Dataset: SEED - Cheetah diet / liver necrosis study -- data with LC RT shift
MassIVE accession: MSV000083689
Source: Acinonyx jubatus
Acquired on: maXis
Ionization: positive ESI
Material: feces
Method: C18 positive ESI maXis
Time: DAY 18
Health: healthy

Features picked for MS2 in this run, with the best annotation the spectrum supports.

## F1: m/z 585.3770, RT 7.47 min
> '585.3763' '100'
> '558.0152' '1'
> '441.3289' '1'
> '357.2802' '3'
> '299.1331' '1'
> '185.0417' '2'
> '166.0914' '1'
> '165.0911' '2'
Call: Likely formula C33H54O7 ([M+Na]+, ion C33H54NaO7+). Class: Steroids and steroid derivatives. This ion alone may not settle the call. Estimated probability 0.91.
Peak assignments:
- 165.0911: C10H13O2+
- 185.0417: C6H10NaO5+
- 357.2802: C24H37O2+
- 585.3763: C33H54NaO7+ precursor

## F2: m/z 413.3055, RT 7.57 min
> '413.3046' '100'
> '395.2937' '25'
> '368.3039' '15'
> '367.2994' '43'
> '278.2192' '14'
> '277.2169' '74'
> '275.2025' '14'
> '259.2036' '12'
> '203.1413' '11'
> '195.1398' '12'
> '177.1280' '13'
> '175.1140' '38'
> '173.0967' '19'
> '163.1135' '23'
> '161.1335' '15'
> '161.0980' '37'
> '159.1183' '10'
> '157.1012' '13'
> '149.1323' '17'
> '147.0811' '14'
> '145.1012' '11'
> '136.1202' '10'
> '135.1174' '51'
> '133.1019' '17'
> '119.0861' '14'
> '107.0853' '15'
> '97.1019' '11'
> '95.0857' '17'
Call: Likely formula C27H40O3 ([M+H]+, ion C27H41O3+). Class: Steroids and steroid derivatives. Estimated probability 0.92.
Peak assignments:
- 95.0857: C7H11+
- 97.1019: C7H13+
- 107.0853: C8H11+
- 119.0861: C9H11+
- 133.1019: C10H13+
- 135.1174: C10H15+
- 145.1012: C11H13+
- 147.0811: C10H11O+
- 149.1323: C11H17+
- 157.1012: C12H13+
- 159.1183: C12H15+
- 161.1335: C12H17+
- 173.0967: C12H13O+
- 177.1280: C12H17O+
- 275.2025: C18H27O2+ (loss of C9H14O)
- 277.2169: C18H29O2+ (loss of C9H12O)
- 367.2994: C26H39O+ (loss of CH2O2)
- 395.2937: C27H39O2+ (loss of H2O)
- 413.3046: C27H41O3+ precursor
Structure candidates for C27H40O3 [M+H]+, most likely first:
- CC(CCCC(C)C1CCC2C3C=CC4=CC(=O)CCC4(C)C3CCC12C)C(=O)O (in silico) (0.15)
- COC(=O)CCCCC(C)C1CCC2C3C=CC4=CC(=O)CCC4(C)C3CCC12C (0.04)
- something else (0.81)

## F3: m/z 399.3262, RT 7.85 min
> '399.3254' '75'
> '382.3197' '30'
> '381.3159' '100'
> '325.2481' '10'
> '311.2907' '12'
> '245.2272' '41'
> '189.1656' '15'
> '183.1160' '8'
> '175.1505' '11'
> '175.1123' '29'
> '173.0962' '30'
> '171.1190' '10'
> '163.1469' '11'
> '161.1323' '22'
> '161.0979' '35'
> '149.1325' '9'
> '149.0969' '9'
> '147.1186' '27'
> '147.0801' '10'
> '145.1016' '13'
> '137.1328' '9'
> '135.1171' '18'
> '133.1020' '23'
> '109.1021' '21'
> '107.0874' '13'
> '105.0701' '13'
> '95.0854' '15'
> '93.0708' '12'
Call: Composition C27H43O2+; not identified further. Class: Steroids and steroid derivatives. Estimated probability 1.00.
Peak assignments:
- 93.0708: C7H9+
- 95.0854: C7H11+
- 105.0701: C8H9+
- 109.1021: C8H13+
- 133.1020: C10H13+
- 135.1171: C10H15+
- 137.1328: C10H17+
- 145.1016: C11H13+
- 147.0801: C10H11O+
- 149.0969: C10H13O+
- 149.1325: C11H17+
- 161.1323: C12H17+
- 173.0962: C12H13O+
- 175.1123: C12H15O+
- 245.2272: C18H29+ (loss of C9H14O2)
- 381.3159: C27H41O+ (loss of H2O)
- 399.3254: C27H43O2+ precursor
Structure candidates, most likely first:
- CC(CCCC(C)(C)O)C1CCC2C3CC=C4CC(=O)C=CC4(C)C3CCC12C as [M+H]+ (0.29)
- CC(C)C(O)CCC(C)C1CCC2C3C=CC4=CC(=O)CCC4(C)C3CCC12C as [M+H]+ (0.11)
- 9,10-seco-5,7,10(19),22-cholestatetraene-1,3-diol, C=C1C(=CC=C2CCCC3(C)C2CCC3C(C)C=CCC(C)C)CC(O)CC1O as [M+H]+ (0.06)
- C=C(C)CCCC(C)C1CCC2C3C(O)CC4=CC(=O)CCC4(C)C3CCC12C as [M+H]+ (0.03)
- 7alpha,24-dihydroxycholest-4-en-3-one, CC(C)C(O)CCC(C)C1CCC2C3C(O)CC4=CC(=O)CCC4(C)C3CCC12C as [M+H-H2O]+ (0.03)
- something else (0.48)

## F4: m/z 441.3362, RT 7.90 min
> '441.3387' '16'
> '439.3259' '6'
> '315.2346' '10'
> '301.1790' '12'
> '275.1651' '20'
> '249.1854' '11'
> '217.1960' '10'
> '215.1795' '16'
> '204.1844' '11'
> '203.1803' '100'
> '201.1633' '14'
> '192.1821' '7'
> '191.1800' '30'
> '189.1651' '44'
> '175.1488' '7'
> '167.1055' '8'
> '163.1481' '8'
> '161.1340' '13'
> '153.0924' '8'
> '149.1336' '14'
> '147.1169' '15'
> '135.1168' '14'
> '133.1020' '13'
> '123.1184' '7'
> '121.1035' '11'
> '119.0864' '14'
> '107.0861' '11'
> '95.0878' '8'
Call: Composition C29H45O3+; not identified further. Estimated probability 1.00.
Peak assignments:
- 107.0861: C8H11+
- 119.0864: C9H11+
- 133.1020: C10H13+
- 135.1168: C10H15+
- 147.1169: C11H15+
- 149.1336: C11H17+
- 153.0924: C9H13O2+
- 163.1481: C12H19+
- 175.1488: C13H19+
- 189.1651: C14H21+
- 191.1800: C14H23+
- 203.1803: C15H23+
- 215.1795: C16H23+
- 217.1960: C16H25+
- 249.1854: C16H25O2+ (loss of C13H20O)
- 275.1651: C17H23O3+ (loss of C12H22)
- 441.3387: C29H45O3+ precursor
